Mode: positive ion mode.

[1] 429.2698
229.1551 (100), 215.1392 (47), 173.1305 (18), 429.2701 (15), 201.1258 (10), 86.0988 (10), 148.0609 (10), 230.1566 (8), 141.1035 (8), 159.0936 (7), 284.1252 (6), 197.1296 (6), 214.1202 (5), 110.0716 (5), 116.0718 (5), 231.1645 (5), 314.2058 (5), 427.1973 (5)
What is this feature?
Likely formula C20H36N4O6 ([M+H]+, ion C20H37N4O6+). Elutes at 170 s.
Annotated peaks: 429.2701 C20H37N4O6+ (precursor) | 284.1252 C12H18N3O5+ | 229.1551 C11H21N2O3+ | 215.1392 C10H19N2O3+ | 214.1202 C9H16N3O3+ | 197.1296 C10H17N2O2+ | 148.0609 C5H10NO4+ | 141.1035 C7H13N2O+ | 116.0718 C5H10NO2+ | 110.0716 C5H8N3+

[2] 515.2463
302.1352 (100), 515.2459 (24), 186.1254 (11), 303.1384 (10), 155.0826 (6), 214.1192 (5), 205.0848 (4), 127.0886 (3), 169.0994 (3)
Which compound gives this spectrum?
Likely formula C21H34N6O9 ([M+H]+, ion C21H35N6O9+). Elutes at 115 s.
Annotated peaks: 515.2459 C21H35N6O9+ (precursor) | 302.1352 C12H20N3O6+ | 214.1192 C9H16N3O3+ | 186.1254 C8H16N3O2+ | 155.0826 C7H11N2O2+
Possible structures for C21H34N6O9 [M+H]+ (probability): CC(C)C(NC(=O)C(N)CC(N)=O)C(=O)N1CCCC1C(=O)NCC(=O)NC(CCC(=O)O)C(=O)O (in silico): 0.21 | not listed: 0.79

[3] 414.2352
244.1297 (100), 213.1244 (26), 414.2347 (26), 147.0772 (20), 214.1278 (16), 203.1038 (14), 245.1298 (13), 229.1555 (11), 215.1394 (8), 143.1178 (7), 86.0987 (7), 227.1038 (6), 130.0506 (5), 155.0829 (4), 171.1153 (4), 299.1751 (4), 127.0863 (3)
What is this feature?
Likely formula C18H31N5O6 ([M+H]+, ion C18H32N5O6+). Elutes at 126 s.
Annotated peaks: 414.2347 C18H32N5O6+ (precursor) | 244.1297 C10H18N3O4+ | 229.1555 C11H21N2O3+ | 227.1038 C10H15N2O4+ | 215.1394 C10H19N2O3+ | 213.1244 C10H17N2O3+ | 203.1038 C8H15N2O4+ | 155.0829 C7H11N2O2+ | 147.0772 C5H11N2O3+ | 143.1178 C7H15N2O+ | 130.0506 C5H8NO3+

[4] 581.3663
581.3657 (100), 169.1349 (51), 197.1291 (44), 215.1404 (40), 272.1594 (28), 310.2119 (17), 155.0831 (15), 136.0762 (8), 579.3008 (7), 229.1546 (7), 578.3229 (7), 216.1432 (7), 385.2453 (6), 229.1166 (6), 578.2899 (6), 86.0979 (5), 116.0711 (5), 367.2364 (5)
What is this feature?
Likely formula C28H48N6O7 ([M+H]+, ion C28H49N6O7+). Likely class: Polypeptides. Elutes at 198 s.
Annotated peaks: 581.3657 C28H49N6O7+ (precursor) | 385.2453 C18H33N4O5+ | 367.2364 C18H31N4O4+ | 272.1594 C10H20N6O3+• | 215.1404 C10H19N2O3+ | 197.1291 C10H17N2O2+ | 169.1349 C9H17N2O+ | 155.0831 C7H11N2O2+ | 136.0762 C8H10NO+ | 116.0711 C5H10NO2+
Possible structures for C28H48N6O7 [M+H]+ (probability): CC(C)CC(NC(=O)C(NC(=O)C1CCCN1)C(C)C)C(=O)NCC(=O)N1CCCC1C(=O)NC(C(=O)O)C(C)C: 0.19 | not listed: 0.81

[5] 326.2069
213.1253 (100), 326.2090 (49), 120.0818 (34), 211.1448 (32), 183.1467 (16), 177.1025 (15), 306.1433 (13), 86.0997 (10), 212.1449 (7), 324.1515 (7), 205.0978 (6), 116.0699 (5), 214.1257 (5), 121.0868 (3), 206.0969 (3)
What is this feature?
Likely formula C16H27N3O4 ([M+H]+, ion C16H28N3O4+). Elutes at 114 s.
Annotated peaks: 326.2090 C16H28N3O4+ (precursor) | 213.1253 C10H17N2O3+ | 212.1449 C15H18N+ | 211.1448 C11H19N2O2+ | 177.1025 C10H13N2O+ | 120.0818 C8H10N+
Possible structures for C16H27N3O4 [M+H]+ (probability): Ile-Pro-Pro, CCC(C)C(N)C(=O)N1CCCC1C(=O)N1CCCC1C(=O)O: 0.44 | Leu-Pro-Pro, CC(C)CC(N)C(=O)N1CCCC1C(=O)N1CCCC1C(=O)O: 0.26 | not listed: 0.30

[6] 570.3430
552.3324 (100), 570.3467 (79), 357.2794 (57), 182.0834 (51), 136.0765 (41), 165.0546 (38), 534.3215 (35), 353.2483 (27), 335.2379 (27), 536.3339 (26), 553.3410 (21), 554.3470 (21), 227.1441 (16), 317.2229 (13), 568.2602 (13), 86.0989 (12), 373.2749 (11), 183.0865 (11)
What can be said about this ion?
Ion formula C33H48NO7+; adduct and structure open. Elutes at 306 s.
Annotated peaks: 570.3467 C33H48NO7+ (precursor) | 553.3410 C33H47NO6+• | 552.3324 C33H46NO6+ (H2O lost) | 534.3215 C33H44NO5+ (2 H2O lost) | 373.2749 C24H37O3+ | 357.2794 C24H37O2+ | 353.2483 C24H33O2+ | 335.2379 C24H31O+ | 227.1441 C16H19O+ | 165.0546 C9H9O3+ | 136.0765 C8H10NO+

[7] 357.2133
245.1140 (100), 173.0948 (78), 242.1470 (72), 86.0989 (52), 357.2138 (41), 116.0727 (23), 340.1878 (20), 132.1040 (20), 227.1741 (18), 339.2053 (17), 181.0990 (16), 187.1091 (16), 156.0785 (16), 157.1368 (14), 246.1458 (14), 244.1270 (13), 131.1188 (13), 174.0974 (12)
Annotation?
Likely formula C16H28N4O5 ([M+H]+, ion C16H29N4O5+). Elutes at 122 s.
Annotated peaks: 357.2138 C16H29N4O5+ (precursor) | 340.1878 C16H26N3O5+ (NH3 lost) | 339.2053 C16H27N4O4+ (H2O lost) | 246.1458 C10H20N3O4+ | 245.1140 C10H17N2O5+ | 187.1091 C8H15N2O3+ | 173.0948 C10H11N3+• | 131.1188 C6H15N2O+

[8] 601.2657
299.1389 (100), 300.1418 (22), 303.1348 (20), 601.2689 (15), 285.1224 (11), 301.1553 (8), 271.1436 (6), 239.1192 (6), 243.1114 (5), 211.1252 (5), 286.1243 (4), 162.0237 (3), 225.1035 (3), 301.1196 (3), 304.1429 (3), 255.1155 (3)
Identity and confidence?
Ion formula C33H37N4O7+; adduct and structure open. Elutes at 338 s.
Annotated peaks: 601.2689 C33H37N4O7+ (precursor) | 303.1348 C16H19N2O4+ | 301.1553 C17H21N2O3+ | 299.1389 C14H21NO6+• | 285.1224 C13H19NO6+• | 239.1192 C15H15N2O+

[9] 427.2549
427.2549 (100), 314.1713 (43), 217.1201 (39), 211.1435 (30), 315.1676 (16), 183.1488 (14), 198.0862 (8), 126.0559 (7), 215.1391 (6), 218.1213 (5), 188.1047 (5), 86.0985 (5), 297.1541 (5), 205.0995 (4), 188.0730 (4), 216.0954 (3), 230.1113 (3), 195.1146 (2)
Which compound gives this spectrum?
Likely formula C20H34N4O6 ([M+H]+, ion C20H35N4O6+). Elutes at 114 s.
Annotated peaks: 427.2549 C20H35N4O6+ (precursor) | 315.1676 C13H23N4O5+ | 314.1713 C14H24N3O5+ | 217.1201 C9H17N2O4+ | 215.1391 C10H19N2O3+ | 195.1146 C10H15N2O2+ | 188.1047 C7H14N3O3+ | 126.0559 C6H8NO2+
Possible structures for C20H34N4O6 [M+H]+ (probability): CCC(C)C(N)C(=O)N1CCCC1C(=O)N1CCCC1C(=O)NC(C(=O)O)C(C)O (in silico): 0.08 | CC(C)CC(N)C(=O)N1CCCC1C(=O)N1CCCC1C(=O)NC(C(=O)O)C(C)O (in silico): 0.06 | not listed: 0.86

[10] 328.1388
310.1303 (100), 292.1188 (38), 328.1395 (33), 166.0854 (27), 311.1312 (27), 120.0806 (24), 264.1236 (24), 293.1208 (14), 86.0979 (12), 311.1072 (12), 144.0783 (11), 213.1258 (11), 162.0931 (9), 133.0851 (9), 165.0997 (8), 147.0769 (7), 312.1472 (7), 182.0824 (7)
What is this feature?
Ion formula C15H22NO7+; adduct and structure open. Elutes at 89 s.
Annotated peaks: 328.1395 C15H22NO7+ (precursor) | 310.1303 C15H20NO6+ (H2O lost) | 292.1188 C15H18NO5+ (2 H2O lost) | 264.1236 C14H18NO4+ (CH2O2 + H2O lost) | 182.0824 C9H12NO3+ | 120.0806 C8H10N+

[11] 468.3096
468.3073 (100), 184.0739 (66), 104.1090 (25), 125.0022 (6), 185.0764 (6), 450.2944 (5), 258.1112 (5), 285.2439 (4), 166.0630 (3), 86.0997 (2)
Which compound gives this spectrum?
LPC 14:0, C22H46NO7P, [M+H]+ (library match). The spectrum gives chain length, not branching or attachment site. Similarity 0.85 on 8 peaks. Elutes at 407 s.
Annotated peaks: 468.3073 C22H47NO7P+ (precursor) | 285.2439 C17H33O3+ | 258.1112 C8H21NO6P+ | 184.0739 C5H15NO4P+

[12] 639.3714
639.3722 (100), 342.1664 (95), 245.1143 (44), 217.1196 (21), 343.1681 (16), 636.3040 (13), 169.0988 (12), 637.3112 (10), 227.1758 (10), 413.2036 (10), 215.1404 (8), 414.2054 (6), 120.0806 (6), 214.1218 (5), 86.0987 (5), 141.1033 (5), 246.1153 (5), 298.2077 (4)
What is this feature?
Likely formula C30H50N6O9 ([M+H]+, ion C30H51N6O9+). Elutes at 157 s.
Annotated peaks: 639.3722 C30H51N6O9+ (precursor) | 413.2036 C18H29N4O7+ | 245.1143 C10H17N2O5+ | 227.1758 C12H23N2O2+ | 215.1404 C10H19N2O3+ | 169.0988 C8H13N2O2+ | 141.1033 C7H13N2O+ | 120.0806 C8H10N+

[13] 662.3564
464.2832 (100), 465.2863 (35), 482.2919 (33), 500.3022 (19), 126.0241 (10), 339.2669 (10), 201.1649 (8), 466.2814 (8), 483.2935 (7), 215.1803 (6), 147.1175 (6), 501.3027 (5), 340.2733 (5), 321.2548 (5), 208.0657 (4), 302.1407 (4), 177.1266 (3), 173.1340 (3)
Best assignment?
Likely formula C32H55NO11S ([M+H]+, ion C32H56NO11S+). Elutes at 241 s.
Annotated peaks: 500.3022 C29H42NO6+ | 482.2919 C29H40NO5+ | 215.1803 C16H23+ | 208.0657 C7H14NO4S+ | 201.1649 C15H21+ | 147.1175 C11H15+
Possible structures for C32H55NO11S [M+H]+ (probability): CC(CCC(=O)NCCS(=O)(=O)O)C1CCC2C3C(O)CC4CC(OC5OC(CO)C(O)C(O)C5O)CCC4(C)C3CCC12C (in silico): 0.18 | CC(CCC(=O)NCCS(=O)(=O)O)C1CCC2C3C(OC4OC(CO)C(O)C(O)C4O)CC4CC(O)CCC4(C)C3CCC12C (in silico): 0.03 | CC(CCC(=O)NCCS(=O)(=O)O)C1CCC2C3CCC4CC(OC5OC(CO)C(O)C(O)C5O)CCC4(C)C3CC(O)C12C (in silico): 0.03 | not listed: 0.76

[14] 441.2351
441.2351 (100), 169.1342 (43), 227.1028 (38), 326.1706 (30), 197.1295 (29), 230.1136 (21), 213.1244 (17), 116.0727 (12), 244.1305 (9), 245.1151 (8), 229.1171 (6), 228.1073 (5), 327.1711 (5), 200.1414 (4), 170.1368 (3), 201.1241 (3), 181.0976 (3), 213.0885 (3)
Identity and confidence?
Likely formula C20H32N4O7 ([M+H]+, ion C20H33N4O7+). Elutes at 123 s.
Annotated peaks: 441.2351 C20H33N4O7+ (precursor) | 245.1151 C10H17N2O5+ | 244.1305 C10H18N3O4+ | 230.1136 C9H16N3O4+ | 227.1028 C10H15N2O4+ | 213.1244 C10H17N2O3+ | 213.0885 C9H13N2O4+ | 201.1241 C9H17N2O3+ | 197.1295 C10H17N2O2+ | 181.0976 C9H13N2O2+ | 169.1342 C9H17N2O+
Possible structures for C20H32N4O7 [M+H]+ (probability): CC(C)C(NC(=O)C1CCCN1)C(=O)NC(CCC(=O)O)C(=O)N1CCCC1C(=O)O (in silico): 0.14 | not listed: 0.86

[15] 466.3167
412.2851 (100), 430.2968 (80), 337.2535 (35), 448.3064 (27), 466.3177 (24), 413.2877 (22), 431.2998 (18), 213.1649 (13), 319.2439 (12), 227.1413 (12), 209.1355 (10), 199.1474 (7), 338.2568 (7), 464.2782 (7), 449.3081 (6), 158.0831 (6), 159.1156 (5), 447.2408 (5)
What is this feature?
[M+H]+, C26H43NO6, CC(CCC(=O)NCC(=O)O)C1CCC2C3C(O)CC4CC(O)CCC4(C)C3CC(O)C12C, glycocholic acid [level 2]. Elutes at 307 s.
Annotated peaks: 466.3177 C26H44NO6+ (precursor) | 448.3064 C26H42NO5+ (H2O lost) | 430.2968 C26H40NO4+ (2 H2O lost) | 412.2851 C26H38NO3+ (3 H2O lost) | 337.2535 C24H33O+ | 319.2439 C24H31+ | 213.1649 C16H21+

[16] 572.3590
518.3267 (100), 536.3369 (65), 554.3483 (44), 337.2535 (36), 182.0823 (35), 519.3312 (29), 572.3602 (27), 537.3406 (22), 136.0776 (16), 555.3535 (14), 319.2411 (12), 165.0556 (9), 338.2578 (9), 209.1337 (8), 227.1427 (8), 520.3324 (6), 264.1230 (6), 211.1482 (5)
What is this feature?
Tyr-CA, CC(CCC(=O)NC(Cc1ccc(O)cc1)C(=O)O)C1CCC2C3C(O)CC4CC(O)CCC4(C)C3CC(O)C12C or a close isomer (C33H49NO7, [M+H]+). Likely class: Steroids and steroid derivatives. Elutes at 330 s.
Annotated peaks: 572.3602 C33H50NO7+ (precursor) | 554.3483 C33H48NO6+ (H2O lost) | 337.2535 C24H33O+ | 264.1230 C14H18NO4+ | 211.1482 C16H19+ | 209.1337 C16H17+ | 182.0823 C9H12NO3+ | 165.0556 C9H9O3+
Possible structures for C33H49NO7 [M+H]+ (probability): Tyr-CA, CC(CCC(=O)NC(Cc1ccc(O)cc1)C(=O)O)C1CCC2C3C(O)CC4CC(O)CCC4(C)C3CC(O)C12C: 0.20 | not listed: 0.80

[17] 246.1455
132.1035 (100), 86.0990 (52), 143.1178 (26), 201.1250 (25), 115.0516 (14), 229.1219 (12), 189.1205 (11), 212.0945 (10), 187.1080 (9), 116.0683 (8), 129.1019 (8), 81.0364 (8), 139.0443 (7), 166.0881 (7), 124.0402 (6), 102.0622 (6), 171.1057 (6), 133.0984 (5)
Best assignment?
Likely formula C10H19N3O4 ([M+H]+, ion C10H20N3O4+). Likely class: Carboxylic acids and derivatives. Elutes at 103 s.
Annotated peaks: 201.1250 C9H17N2O3+ (CH3NO lost) | 187.1080 C8H15N2O3+ (C2H5NO lost) | 143.1178 C7H15N2O+ | 133.0984 C5H13N2O2+ | 132.1035 C6H14NO2+ | 129.1019 C6H13N2O+ | 124.0402 C6H6NO2+ | 115.0516 C4H7N2O2+
Possible structures for C10H19N3O4 [M+H]+ (probability): Gly-Gly-Leu, CC(C)CC(NC(=O)CNC(=O)CN)C(=O)O: 0.21 | Gly-Gly-Ile, CCC(C)C(NC(=O)CNC(=O)CN)C(=O)O: 0.07 | Asparaginyl-Isoleucine, CCC(C)C(NC(=O)C(N)CC(N)=O)C(=O)O: 0.04 | not listed: 0.68

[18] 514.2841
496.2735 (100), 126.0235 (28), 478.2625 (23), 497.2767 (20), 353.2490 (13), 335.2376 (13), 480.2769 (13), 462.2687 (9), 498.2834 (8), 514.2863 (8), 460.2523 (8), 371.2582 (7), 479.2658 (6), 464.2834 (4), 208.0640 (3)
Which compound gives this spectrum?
Likely formula C26H43NO7S ([M+H]+, ion C26H44NO7S+). Elutes at 252 s.
Annotated peaks: 514.2863 C26H44NO7S+ (precursor) | 496.2735 C26H42NO6S+ (H2O lost) | 478.2625 C26H40NO5S+ (2 H2O lost) | 460.2523 C26H38NO4S+ (3 H2O lost) | 371.2582 C24H35O3+ | 353.2490 C24H33O2+ | 335.2376 C24H31O+ | 126.0235 C2H8NO3S+
Possible structures for C26H43NO7S [M+H]+ (probability): CC(CCC(=O)NCCS(=O)(=O)O)C1CCC2C3C(=O)C(O)C4CC(O)CCC4(C)C3CCC12C (in silico): 0.11 | 7-oxo-taurodeoxycholate, CC(CCC(=O)NCCS(=O)(=O)O)C1CCC2C3C(=O)CC4CC(O)CCC4(C)C3CC(O)C12C: 0.09 | not listed: 0.80

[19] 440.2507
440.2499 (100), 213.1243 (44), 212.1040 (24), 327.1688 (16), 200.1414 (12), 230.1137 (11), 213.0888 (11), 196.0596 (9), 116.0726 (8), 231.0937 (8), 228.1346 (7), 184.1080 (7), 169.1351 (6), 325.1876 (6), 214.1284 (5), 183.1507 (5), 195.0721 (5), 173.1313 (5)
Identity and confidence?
Likely formula C20H33N5O6 ([M+H]+, ion C20H34N5O6+). Elutes at 135 s.
Annotated peaks: 440.2499 C20H34N5O6+ (precursor) | 327.1688 C14H23N4O5+ | 325.1876 C15H25N4O4+ | 231.0937 C16H11N2+ | 230.1137 C9H16N3O4+ | 228.1346 C10H18N3O3+ | 213.1243 C10H17N2O3+ | 213.0888 C9H13N2O4+ | 212.1040 C9H14N3O3+ | 196.0596 C7H8N4O3+• | 184.1080 C8H14N3O2+ | 183.1507 C10H19N2O+ | 169.1351 C9H17N2O+
Possible structures for C20H33N5O6 [M+H]+ (probability): CCC(C)C(N)C(=O)N1CCCC1C(=O)NC(CC(N)=O)C(=O)N1CCCC1C(=O)O (in silico): 0.07 | CC(C)CC(N)C(=O)N1CCCC1C(=O)NC(CC(N)=O)C(=O)N1CCCC1C(=O)O (in silico): 0.05 | not listed: 0.88

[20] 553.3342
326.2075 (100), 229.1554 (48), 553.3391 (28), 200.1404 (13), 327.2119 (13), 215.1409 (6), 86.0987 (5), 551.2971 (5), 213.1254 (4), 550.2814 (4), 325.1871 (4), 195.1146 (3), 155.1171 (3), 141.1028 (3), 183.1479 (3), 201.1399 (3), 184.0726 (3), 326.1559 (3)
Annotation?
Likely formula C26H44N6O7 ([M+H]+, ion C26H45N6O7+). Likely class: Polypeptides. Elutes at 200 s.
Annotated peaks: 553.3391 C26H45N6O7+ (precursor) | 325.1871 C15H25N4O4+ | 229.1554 C11H21N2O3+ | 215.1409 C10H19N2O3+ | 213.1254 C10H17N2O3+ | 200.1404 C9H18N3O2+
Possible structures for C26H44N6O7 [M+H]+ (probability): CCC(C)C(NC(=O)C(N)CC(N)=O)C(=O)N1CCCC1C(=O)N1CCCC1C(=O)NC(CC(C)C)C(=O)O: 0.30 | CCC(C)C(NC(=O)C1CCCN1C(=O)C1CCCN1C(=O)C(NC(=O)C(N)CC(N)=O)C(C)CC)C(=O)O (in silico): 0.08 | not listed: 0.62

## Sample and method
Organism: Mus musculus
Instrument: maXis
Genotype: Cd8a knockout
Time: 11 months
Health: SI, NASH, obese, CD8KO
Treatment: high-fat diet
Antibiotics: none
Extract: ethanol-water (9:1)
Method: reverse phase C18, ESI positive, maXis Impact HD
Material: feces
Strain: C57Bl/6
Project: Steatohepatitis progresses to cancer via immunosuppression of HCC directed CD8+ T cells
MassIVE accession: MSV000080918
